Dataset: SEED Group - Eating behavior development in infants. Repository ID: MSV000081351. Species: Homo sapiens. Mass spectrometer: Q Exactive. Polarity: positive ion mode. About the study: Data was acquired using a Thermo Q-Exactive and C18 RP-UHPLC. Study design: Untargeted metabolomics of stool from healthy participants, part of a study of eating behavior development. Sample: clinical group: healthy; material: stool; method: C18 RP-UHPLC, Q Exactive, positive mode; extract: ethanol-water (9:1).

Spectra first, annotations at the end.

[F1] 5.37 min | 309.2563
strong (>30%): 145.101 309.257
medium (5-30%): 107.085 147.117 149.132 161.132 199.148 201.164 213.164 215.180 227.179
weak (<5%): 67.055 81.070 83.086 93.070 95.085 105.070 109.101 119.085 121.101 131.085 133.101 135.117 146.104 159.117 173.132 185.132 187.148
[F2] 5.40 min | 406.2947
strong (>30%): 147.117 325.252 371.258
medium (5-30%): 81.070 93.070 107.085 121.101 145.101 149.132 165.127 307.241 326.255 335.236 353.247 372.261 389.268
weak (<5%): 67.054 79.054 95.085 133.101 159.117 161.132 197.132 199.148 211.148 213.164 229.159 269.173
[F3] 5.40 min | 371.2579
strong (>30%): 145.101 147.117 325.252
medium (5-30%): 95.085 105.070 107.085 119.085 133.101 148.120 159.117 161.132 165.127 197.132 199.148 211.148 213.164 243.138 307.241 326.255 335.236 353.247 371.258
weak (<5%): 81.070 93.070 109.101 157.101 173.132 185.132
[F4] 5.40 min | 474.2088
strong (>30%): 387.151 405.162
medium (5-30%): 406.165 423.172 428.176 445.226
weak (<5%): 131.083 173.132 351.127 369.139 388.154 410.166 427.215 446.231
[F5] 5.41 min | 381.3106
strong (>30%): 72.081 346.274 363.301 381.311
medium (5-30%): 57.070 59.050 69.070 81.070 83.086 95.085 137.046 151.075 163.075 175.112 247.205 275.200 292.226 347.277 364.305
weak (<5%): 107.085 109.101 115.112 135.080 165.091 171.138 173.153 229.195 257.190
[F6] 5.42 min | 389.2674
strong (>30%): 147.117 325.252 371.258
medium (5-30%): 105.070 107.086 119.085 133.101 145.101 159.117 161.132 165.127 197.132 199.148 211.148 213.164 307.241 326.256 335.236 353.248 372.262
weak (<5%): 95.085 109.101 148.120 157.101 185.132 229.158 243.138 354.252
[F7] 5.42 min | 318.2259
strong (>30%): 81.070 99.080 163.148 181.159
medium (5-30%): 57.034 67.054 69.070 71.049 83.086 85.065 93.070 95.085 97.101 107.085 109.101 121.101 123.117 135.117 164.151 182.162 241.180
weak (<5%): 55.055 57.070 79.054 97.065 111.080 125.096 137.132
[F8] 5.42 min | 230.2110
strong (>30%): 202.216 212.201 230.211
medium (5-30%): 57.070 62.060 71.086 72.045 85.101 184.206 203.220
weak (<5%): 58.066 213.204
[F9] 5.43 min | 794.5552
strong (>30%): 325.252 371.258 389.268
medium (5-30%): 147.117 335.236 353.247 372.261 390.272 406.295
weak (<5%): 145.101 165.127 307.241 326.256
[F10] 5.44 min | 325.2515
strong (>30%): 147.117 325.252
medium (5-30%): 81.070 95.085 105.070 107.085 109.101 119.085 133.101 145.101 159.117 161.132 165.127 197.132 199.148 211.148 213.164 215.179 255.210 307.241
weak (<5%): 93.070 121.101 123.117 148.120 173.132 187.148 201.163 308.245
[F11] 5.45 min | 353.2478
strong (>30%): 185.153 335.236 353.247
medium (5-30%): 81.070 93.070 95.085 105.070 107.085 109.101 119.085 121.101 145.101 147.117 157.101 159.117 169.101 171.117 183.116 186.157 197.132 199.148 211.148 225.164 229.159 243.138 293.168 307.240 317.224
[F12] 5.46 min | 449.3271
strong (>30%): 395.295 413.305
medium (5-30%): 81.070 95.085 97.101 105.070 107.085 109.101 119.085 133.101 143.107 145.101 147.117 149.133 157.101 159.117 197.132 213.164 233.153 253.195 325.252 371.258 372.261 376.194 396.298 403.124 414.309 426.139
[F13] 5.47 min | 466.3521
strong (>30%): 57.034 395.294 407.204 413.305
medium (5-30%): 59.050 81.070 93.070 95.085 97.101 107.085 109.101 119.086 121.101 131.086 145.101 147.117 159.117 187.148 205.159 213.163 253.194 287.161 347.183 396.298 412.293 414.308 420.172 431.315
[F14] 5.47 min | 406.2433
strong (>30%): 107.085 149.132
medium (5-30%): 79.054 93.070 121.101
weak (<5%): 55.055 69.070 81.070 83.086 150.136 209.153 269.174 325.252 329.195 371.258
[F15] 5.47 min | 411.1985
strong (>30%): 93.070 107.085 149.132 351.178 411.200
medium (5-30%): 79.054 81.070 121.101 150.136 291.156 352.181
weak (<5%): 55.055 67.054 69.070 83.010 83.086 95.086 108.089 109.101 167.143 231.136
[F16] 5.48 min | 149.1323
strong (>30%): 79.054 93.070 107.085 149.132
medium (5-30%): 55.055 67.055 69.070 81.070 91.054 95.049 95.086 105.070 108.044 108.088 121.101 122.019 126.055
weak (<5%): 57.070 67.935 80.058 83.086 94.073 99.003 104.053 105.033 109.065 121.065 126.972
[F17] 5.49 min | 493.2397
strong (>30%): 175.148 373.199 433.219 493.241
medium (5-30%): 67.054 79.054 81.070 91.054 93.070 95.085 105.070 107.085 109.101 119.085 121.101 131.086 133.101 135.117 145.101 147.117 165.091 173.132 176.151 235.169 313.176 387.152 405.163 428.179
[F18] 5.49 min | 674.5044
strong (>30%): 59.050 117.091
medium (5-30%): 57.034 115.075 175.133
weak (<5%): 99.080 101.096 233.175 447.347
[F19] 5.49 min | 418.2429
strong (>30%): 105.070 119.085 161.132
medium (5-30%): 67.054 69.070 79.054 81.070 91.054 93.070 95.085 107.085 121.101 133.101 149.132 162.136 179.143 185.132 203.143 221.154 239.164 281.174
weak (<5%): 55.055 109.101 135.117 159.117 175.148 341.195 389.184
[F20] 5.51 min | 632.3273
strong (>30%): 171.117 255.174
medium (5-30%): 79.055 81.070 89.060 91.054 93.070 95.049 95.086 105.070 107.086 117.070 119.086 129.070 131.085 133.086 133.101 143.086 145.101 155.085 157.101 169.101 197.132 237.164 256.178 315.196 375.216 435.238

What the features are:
F1 (309.2563): Composition C23H33+; not identified further. Possibly formed in the source.
Annotated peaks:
81.070: C6H9+
83.086: C6H11+
93.070: C7H9+
95.085: C7H11+
105.070: C8H9+
107.085: C8H11+
109.101: C8H13+
119.085: C9H11+
121.101: C9H13+
131.085: C10H11+
135.117: C10H15+
145.101: C11H13+
147.117: C11H15+
149.132: C11H17+
159.117: C12H15+
161.132: C12H17+
173.132: C13H17+
185.132: C14H17+
187.148: C14H19+
199.148: C15H19+
201.164: C15H21+
213.164: C16H21+
215.180: C16H23+
227.179: C17H23+
309.257: C23H33+ precursor
F2 (406.2947): Composition C24H40NO4+; not identified further. Class: Steroids and steroid derivatives.
Annotated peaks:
81.070: C6H9+
93.070: C7H9+
107.085: C8H11+
121.101: C9H13+
145.101: C11H13+
147.117: C11H15+
149.132: C11H17+
161.132: C12H17+
165.127: C11H17O+
199.148: C15H19+
211.148: C16H19+
213.164: C16H21+
307.241: C23H31+
325.252: C23H33O+
335.236: C24H31O+
353.247: C24H33O2+
371.258: C24H35O3+
389.268: C24H37O4+
F3 (371.2579): Composition C24H35O3+; not identified further. Class: Steroids and steroid derivatives. Estimated probability 1.00.
Annotated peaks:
81.070: C6H9+
93.070: C7H9+
95.085: C7H11+
105.070: C8H9+
107.085: C8H11+
109.101: C8H13+
119.085: C9H11+
145.101: C11H13+
147.117: C11H15+
157.101: C12H13+
159.117: C12H15+
161.132: C12H17+
165.127: C11H17O+
173.132: C13H17+
185.132: C14H17+
197.132: C15H17+
199.148: C15H19+
211.148: C16H19+
213.164: C16H21+
243.138: C16H19O2+
307.241: C23H31+
325.252: C23H33O+
335.236: C24H31O+
353.247: C24H33O2+
371.258: C24H35O3+ precursor
F4 (474.2088): Unassigned.
F5 (381.3106): Tentative composition C22H41N2O3+.
Annotated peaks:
57.070: C4H9+
59.050: C3H7O+
69.070: C5H9+
72.081: C4H10N+
81.070: C6H9+
83.086: C6H11+
95.085: C7H11+
109.101: C8H13+
115.112: C7H15O+
135.080: C9H11O+
151.075: C9H11O2+
163.075: C10H11O2+
165.091: C10H13O2+
171.138: C10H19O2+
173.153: C10H21O2+
175.112: C12H15O+
247.205: C17H27O+
292.226: C18H30NO2+
346.274: C22H36NO2+
363.301: C22H39N2O2+
381.311: C22H41N2O3+ precursor
F6 (389.2674): Composition C24H37O4+; not identified further. Class: Steroids and steroid derivatives. Estimated probability 1.00.
Annotated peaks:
105.070: C8H9+
107.086: C8H11+
109.101: C8H13+
119.085: C9H11+
145.101: C11H13+
147.117: C11H15+
157.101: C12H13+
159.117: C12H15+
161.132: C12H17+
165.127: C11H17O+
197.132: C15H17+
199.148: C15H19+
211.148: C16H19+
213.164: C16H21+
229.158: C16H21O+
243.138: C16H19O2+
307.241: C23H31+
325.252: C23H33O+
335.236: C24H31O+
353.248: C24H33O2+
371.258: C24H35O3+
F7 (318.2259): Likely formula C16H28O5 ([M+NH4]+, ion C16H32NO5+). Estimated probability 0.92.
Annotated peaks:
57.034: C3H5O+
67.054: C5H7+
69.070: C5H9+
71.049: C4H7O+
81.070: C6H9+
83.086: C6H11+
85.065: C5H9O+
93.070: C7H9+
95.085: C7H11+
97.101: C7H13+
99.080: C6H11O+
107.085: C8H11+
109.101: C8H13+
121.101: C9H13+
123.117: C9H15+
135.117: C10H15+
163.148: C12H19+
181.159: C12H21O+
241.180: C14H25O3+
F8 (230.2110): Likely formula C13H27NO2 ([M+H]+, ion C13H28NO2+). Estimated probability 0.96.
Annotated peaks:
57.070: C4H9+
62.060: C2H8NO+
71.086: C5H11+
72.045: C3H6NO+
85.101: C6H13+
184.206: C12H26N+
202.216: C12H28NO+
212.201: C13H26NO+
230.211: C13H28NO2+ precursor
F9 (794.5552): Likely formula C24H36O4 ([2M+NH4]+, ion C48H76NO8+). Class: Steroids and steroid derivatives. This ion alone may not settle the call.
Annotated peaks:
147.117: C11H15+
325.252: C23H33O+
335.236: C24H31O+
353.247: C24H33O2+
371.258: C24H35O3+
389.268: C24H37O4+
406.295: C24H40NO4+
F10 (325.2515): Composition C23H33O+; not identified further. Estimated probability 0.99.
Annotated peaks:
81.070: C6H9+
93.070: C7H9+
95.085: C7H11+
105.070: C8H9+
107.085: C8H11+
109.101: C8H13+
119.085: C9H11+
121.101: C9H13+
123.117: C9H15+
145.101: C11H13+
147.117: C11H15+
159.117: C12H15+
161.132: C12H17+
165.127: C11H17O+
173.132: C13H17+
187.148: C14H19+
197.132: C15H17+
199.148: C15H19+
201.163: C15H21+
211.148: C16H19+
213.164: C16H21+
215.179: C16H23+
255.210: C19H27+
307.241: C23H31+
325.252: C23H33O+ precursor
F11 (353.2478): Composition C24H33O2+; not identified further. Class: Steroids and steroid derivatives. Possibly formed in the source.
Annotated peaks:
81.070: C6H9+
93.070: C7H9+
95.085: C7H11+
105.070: C8H9+
107.085: C8H11+
109.101: C8H13+
119.085: C9H11+
121.101: C9H13+
145.101: C11H13+
147.117: C11H15+
157.101: C12H13+
159.117: C12H15+
169.101: C13H13+
171.117: C13H15+
183.116: C14H15+
185.153: C11H21O2+
197.132: C15H17+
199.148: C15H19+
211.148: C16H19+
225.164: C17H21+
229.159: C16H21O+
243.138: C16H19O2+
307.240: C23H31+
317.224: C24H29+
335.236: C24H31O+
353.247: C24H33O2+ precursor
F12 (449.3271): Composition C27H45O5+; not identified further. Class: Steroids and steroid derivatives.
Annotated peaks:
81.070: C6H9+
95.085: C7H11+
97.101: C7H13+
105.070: C8H9+
107.085: C8H11+
109.101: C8H13+
119.085: C9H11+
143.107: C8H15O2+
145.101: C11H13+
147.117: C11H15+
149.133: C11H17+
157.101: C12H13+
159.117: C12H15+
197.132: C15H17+
213.164: C16H21+
233.153: C15H21O2+
371.258: C24H35O3+
395.295: C27H39O2+
413.305: C27H41O3+
F13 (466.3521): Likely formula C27H44O5 ([M+NH4]+, ion C27H48NO5+). Class: Steroids and steroid derivatives. Estimated probability 0.96.
Annotated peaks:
57.034: C3H5O+
59.050: C3H7O+
81.070: C6H9+
93.070: C7H9+
95.085: C7H11+
97.101: C7H13+
107.085: C8H11+
109.101: C8H13+
119.086: C9H11+
121.101: C9H13+
131.086: C10H11+
145.101: C11H13+
147.117: C11H15+
159.117: C12H15+
187.148: C14H19+
205.159: C14H21O+
213.163: C16H21+
253.194: C19H25+
395.294: C27H39O2+
413.305: C27H41O3+
431.315: C27H43O4+
F14 (406.2433): Likely formula C19H32O8 ([M+NH4]+, ion C19H36NO8+). Class: Carboxylic acids and derivatives.
Annotated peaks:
79.054: C6H7+
81.070: C6H9+
93.070: C7H9+
107.085: C8H11+
121.101: C9H13+
149.132: C11H17+
329.195: C17H29O6+
F15 (411.1985): Likely formula C19H32O8 ([M+Na]+, ion C19H32NaO8+). Class: Carboxylic acids and derivatives.
Annotated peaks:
69.070: C5H9+
79.054: C6H7+
81.070: C6H9+
83.010: C2H4NaO2+
83.086: C6H11+
93.070: C7H9+
107.085: C8H11+
121.101: C9H13+
149.132: C11H17+
291.156: C15H24NaO4+
351.178: C17H28NaO6+
411.200: C19H32NaO8+ precursor
F16 (149.1323): Composition C11H17+; not identified further. Estimated probability 1.00.
Annotated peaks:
55.055: C4H7+
67.055: C5H7+
69.070: C5H9+
79.054: C6H7+
81.070: C6H9+
91.054: C7H7+
93.070: C7H9+
95.086: C7H11+
105.070: C8H9+
107.085: C8H11+
121.101: C9H13+
149.132: C11H17+ precursor
F17 (493.2397): Likely formula C24H38O9 ([M+Na]+, ion C24H38NaO9+). Estimated probability 0.90.
Annotated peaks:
67.054: C5H7+
79.054: C6H7+
81.070: C6H9+
91.054: C7H7+
93.070: C7H9+
95.085: C7H11+
105.070: C8H9+
107.085: C8H11+
109.101: C8H13+
119.085: C9H11+
121.101: C9H13+
131.086: C10H11+
135.117: C10H15+
145.101: C11H13+
147.117: C11H15+
165.091: C10H13O2+
173.132: C13H17+
175.148: C13H19+
235.169: C15H23O2+
313.176: C18H26NaO3+
433.219: C22H34NaO7+
493.241: C24H38NaO9+ precursor
F18 (674.5044): [M+NH4]+ of C33H68O12: PPG (11), CC(O)COC(C)COC(C)COC(C)COC(C)COC(C)COC(C)COC(C)COC(C)COC(C)COC(C)CO. Class: Organooxygen compounds. Estimated probability 0.94.
Annotated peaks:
57.034: C3H5O+
59.050: C3H7O+
115.075: C6H11O2+
117.091: C6H13O2+
175.133: C9H19O3+
233.175: C12H25O4+
Chance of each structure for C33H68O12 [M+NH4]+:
PPG (11), CC(O)COC(C)COC(C)COC(C)COC(C)COC(C)COC(C)COC(C)COC(C)COC(C)COC(C)CO: 0.94
other: 0.06
F19 (418.2429): Likely formula C20H32O8 ([M+NH4]+, ion C20H36NO8+). Estimated probability 0.97.
Annotated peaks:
67.054: C5H7+
69.070: C5H9+
79.054: C6H7+
81.070: C6H9+
91.054: C7H7+
93.070: C7H9+
95.085: C7H11+
105.070: C8H9+
107.085: C8H11+
109.101: C8H13+
119.085: C9H11+
121.101: C9H13+
149.132: C11H17+
159.117: C12H15+
161.132: C12H17+
175.148: C13H19+
179.143: C12H19O+
185.132: C14H17+
203.143: C14H19O+
221.154: C14H21O2+
239.164: C14H23O3+
281.174: C16H25O4+
F20 (632.3273): Likely formula C30H46O13 ([M+NH4]+, ion C30H50NO13+).
Annotated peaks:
79.055: C6H7+
81.070: C6H9+
89.060: C4H9O2+
91.054: C7H7+
93.070: C7H9+
95.049: C6H7O+
95.086: C7H11+
105.070: C8H9+
107.086: C8H11+
117.070: C9H9+
119.086: C9H11+
129.070: C10H9+
131.085: C10H11+
143.086: C11H11+
145.101: C11H13+
155.085: C12H11+
157.101: C12H13+
169.101: C13H13+
171.117: C13H15+
197.132: C15H17+
237.164: C18H21+
255.174: C18H23O+
315.196: C20H27O3+
375.216: C22H31O5+
435.238: C24H35O7+
